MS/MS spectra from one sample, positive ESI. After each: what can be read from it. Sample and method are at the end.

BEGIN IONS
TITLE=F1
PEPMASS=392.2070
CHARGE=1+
99.0437 25 C5H7O2+
121.0655 10 C8H9O+
149.0250 10 C8H5O3+
149.0617 6 C9H9O2+
165.0903 24 C10H13O2+
175.0710 7
193.0770 6
237.1119 100 C13H17O4+ loss of C8H13NO2
281.1306 9
375.1781 18 C21H27O6+ loss of NH3
375.1960 6
392.2090 6 C21H30NO6+ precursor
END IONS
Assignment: Ion C21H30NO6+, likely [M+NH4]+ of C21H26O6; structure open. (p = 0.96). Eluted at 21.5 min.
Structure candidates for C21H26O6 [M+NH4]+, most likely first: O=C(CCOCCOc1ccccc1)OCCOCCOc1ccccc1 (in silico) (15%) | other (85%)

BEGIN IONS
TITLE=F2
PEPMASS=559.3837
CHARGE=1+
89.0602 23 C4H9O2+
121.0721 5
131.0729 6
133.0862 47 C6H13O3+
147.0824 12 C10H11O+
149.0933 6
165.0881 20
165.1001 9
167.1127 6
177.1079 7
177.1231 5
209.1086 5
209.1235 10
211.1306 5
221.1345 5 C17H17+
233.1908 45 C16H25O+
235.1305 8
259.2112 8
265.1694 6
277.2172 100 C18H29O2+
297.1727 8 C16H25O5+
303.2408 6
315.1813 9 C16H27O6+
321.2403 15 C20H33O3+
359.2085 5 C18H31O7+
447.2342 8
559.3860 4 C30H55O9+ precursor
END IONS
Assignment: The ion is C30H55O9+. Another ion of the same compound would help confirm this. (p = 0.97). Eluted at 21.5 min.

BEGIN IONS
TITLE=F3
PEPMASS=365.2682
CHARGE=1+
193.1212 6 C12H17O2+ loss of C10H20O2
203.1114 6
245.2275 5 C18H29+ loss of C4H8O4
255.2091 20 C19H27+ loss of C3H10O4
273.2191 66
301.2178 41 C20H29O2+ loss of C2H8O2
319.2265 100 C20H31O3+ loss of C2H6O
END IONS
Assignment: Ion C22H37O4+, likely [M+H]+ of C22H36O4; structure open. Class: Prenol lipids. (p = 0.95). Eluted at 21.8 min.

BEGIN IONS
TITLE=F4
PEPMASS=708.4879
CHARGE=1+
57.0743 5
87.0447 9 C4H7O2+
89.0601 17 C4H9O2+
131.0701 8 C6H11O3+
133.0839 46
147.0780 4
165.0901 10 C10H13O2+
175.0960 4 C8H15O4+
177.1105 37
191.1006 4
221.1403 12 C10H21O5+
233.1907 45 C16H25O+
259.2001 14
265.1747 5
275.1959 6
277.2169 83 C18H29O2+
279.1481 4
297.1631 5 C23H21+
299.1840 8 C16H27O5+
303.2373 16
321.2434 24 C20H33O3+
427.2932 5 C20H43O9+
515.3583 4 C28H51O8+ loss of C8H19NO4
579.3302 14
579.3734 5 C29H55O11+ loss of C7H15NO
691.4597 60 C36H67O12+ loss of NH3
691.4898 28
708.4899 100 C36H70NO12+ precursor
END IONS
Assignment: The ion is C36H70NO12+. Class: Benzene and substituted derivatives. (p = 0.93). Eluted at 21.5 min.

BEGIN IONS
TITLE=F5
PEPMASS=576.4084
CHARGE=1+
89.0599 9 C4H9O2+
131.0667 4
133.0856 25 C6H13O3+
165.0900 11 C10H13O2+
177.1085 12
177.1199 4
191.1029 4
209.1169 10 C12H17O3+
221.1393 11 C10H21O5+
233.1875 31
235.1333 6 C14H19O3+
253.1419 5 C14H21O4+
265.1696 6
271.1515 4 C21H19+
275.2352 6 C19H31O+
277.2164 55 C18H29O2+
321.2341 14
321.2510 9
359.2192 5
447.2564 34 C22H39O9+ loss of C8H19N
559.3822 100 C30H55O9+ loss of NH3
576.4105 45 C30H58NO9+ precursor
END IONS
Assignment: Ion C30H58NO9+, likely [M+NH4]+ of C30H54O9; structure open. Class: Benzene and substituted derivatives. (p = 0.98). Eluted at 21.5 min.
Structure candidates for C30H54O9 [M+NH4]+, most likely first: Anapoe-X-114, CC(C)(C)CC(C)(C)c1ccc(OCCOCCOCCOCCOCCOCCOCCOCCO)cc1 (49%) | other (51%)

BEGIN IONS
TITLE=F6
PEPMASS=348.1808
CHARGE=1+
99.0446 83 C5H7O2+
121.0675 10
193.0839 63
237.1104 88 C13H17O4+ loss of C6H9NO
331.1519 100 C19H23O5+ loss of NH3
END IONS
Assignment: Ion C19H26NO5+, likely [M+NH4]+ of C19H22O5; structure open. (p = 0.98). Eluted at 21.5 min.
Structure candidates for C19H22O5 [M+NH4]+, most likely first: O=C(CCOCCOc1ccccc1)OCCOc1ccccc1 (in silico) (19%) | other (81%)

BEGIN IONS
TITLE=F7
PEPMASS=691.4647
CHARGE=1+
57.0731 5
89.0603 21 C4H9O2+
131.0694 7 C6H11O3+
133.0862 37 C6H13O3+
147.0815 5 C10H11O+
149.0975 10 C10H13O+
163.1168 5
177.1080 25
191.1041 7
233.1859 48
277.2157 100 C18H29O2+
321.2466 26 C20H33O3+
END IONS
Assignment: The ion is C36H67O12+. (p = 0.92). Eluted at 21.5 min.

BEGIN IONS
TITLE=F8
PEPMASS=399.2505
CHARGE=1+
101.0971 14 C6H13O+ from *CCOCCCC
143.0102 7 C2H8O5P+
199.0738 100 C6H16O5P+
299.1634 97 C12H28O6P+ from *OP(=O)(OCCOCCCC)OCCOCCCC
399.2516 51 C18H40O7P+ precursor
END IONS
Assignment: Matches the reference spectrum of Tri(butoxyethyl)phosphate. Formula C18H39O7P, ion [M+H]+, structure CCCCOCCOP(=O)(OCCOCCCC)OCCOCCCC. Class: Organic phosphoric acids and derivatives. Eluted at 21.6 min.

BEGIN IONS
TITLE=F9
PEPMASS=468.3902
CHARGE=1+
89.0584 5
133.0863 31
177.1142 16
195.1198 8
199.2049 6 C13H27O+
239.1531 10
257.2437 6
283.1750 100 C12H27O7+ loss of C12H27N
328.3179 4
328.3360 4
335.1602 7
368.3391 9
368.3584 10
376.1866 17
414.8072 12
414.8302 13
451.3619 17 C24H51O7+ loss of NH3
END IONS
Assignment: Ion C24H54NO7+, likely [M+NH4]+ of C24H50O7; structure open. Class: Organooxygen compounds. (p = 0.92). Eluted at 22.1 min.
Structure candidates for C24H50O7 [M+NH4]+, most likely first: Hexaethylene glycol monododecyl ether, CCCCCCCCCCCCOCCOCCOCCOCCOCCOCCO (45%) | CCCCCCCCCCC(C)OCCOCCOCCOCCOCCOCCO (in silico) (4%) | CCCCCCCC(CCCC)OCCOCCOCCOCCOCCOCCO (3%) | other (48%)

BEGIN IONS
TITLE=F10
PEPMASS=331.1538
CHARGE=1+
55.0216 5
99.0455 100 C5H7O2+
121.0656 10 C8H9O+
149.0573 9
175.0732 6
193.0887 28
231.1191 6 C18H15+ loss of CH8O5
237.1150 19 C13H17O4+ loss of C6H6O
285.1786 12
313.2019 73
END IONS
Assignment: The ion is C19H23O5+. Another ion of the same compound would help confirm this. (p = 0.97). Eluted at 21.5 min.

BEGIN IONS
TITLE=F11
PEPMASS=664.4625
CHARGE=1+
87.0436 5 C4H7O2+
89.0605 16 C4H9O2+
121.0630 5
131.0718 7 C6H11O3+
133.0848 37 C6H13O3+
147.0813 8 C10H11O+
165.0928 19 C10H13O2+
175.0967 10 C8H15O4+
177.1095 27
191.1008 6
209.1109 5
211.1367 7
221.1410 5
233.1884 22 C16H25O+
235.1314 10 C14H19O3+
255.1620 5
265.1626 8 C12H25O6+
275.2385 6 C19H31O+
277.2147 81 C18H29O2+
299.1956 5
309.2036 6 C18H29O4+
315.1745 5 C23H23O+
321.2405 29 C20H33O3+
535.3005 17
535.3211 9
559.3723 8
603.4050 5
647.4339 100 C34H63O11+ loss of NH3
END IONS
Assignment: Ion C34H66NO11+, likely [M+NH4]+ of C34H62O11; structure open. Class: Benzene and substituted derivatives. (p = 0.91). Eluted at 21.5 min.
Structure candidates for C34H62O11 [M+NH4]+, most likely first: Oxtoxynol-10, CC(C)(C)CC(C)(C)c1ccc(OCCOCCOCCOCCOCCOCCOCCOCCOCCOCCO)cc1 (48%) | other (52%)

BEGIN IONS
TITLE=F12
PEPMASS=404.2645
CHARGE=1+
113.0606 33 C6H9O2+
141.0904 100 C8H13O2+
199.1308 7
387.2329 9
END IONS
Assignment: Ion C20H38NO7+, likely [M+NH4]+ of C20H34O7; structure open. (p = 0.95). Eluted at 21.6 min.
Structure candidates for C20H34O7 [M+NH4]+, most likely first: C=CC(=O)OC(C)COC(C)COC(C)COC(C)CC(C)OC(=O)C=C (in silico) (13%) | other (87%)

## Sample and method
Instrument: TripleTOF 5600
Preparation in this study: Cell-free supernatant lyophilized, extracted with cold acetone, resuspended in water:acetonitrile 95:5. Phenyl-Hexyl nanoLC, TripleTOF 5600+ ESI positive, data-dependent acquisition.
Study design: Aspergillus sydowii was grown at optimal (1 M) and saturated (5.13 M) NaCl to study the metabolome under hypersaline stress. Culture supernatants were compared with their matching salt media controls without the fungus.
Sample metadata: run type: pooled QC; method: TripleTOF 5600+ positive, Phenyl-Hexyl nanoLC
Study: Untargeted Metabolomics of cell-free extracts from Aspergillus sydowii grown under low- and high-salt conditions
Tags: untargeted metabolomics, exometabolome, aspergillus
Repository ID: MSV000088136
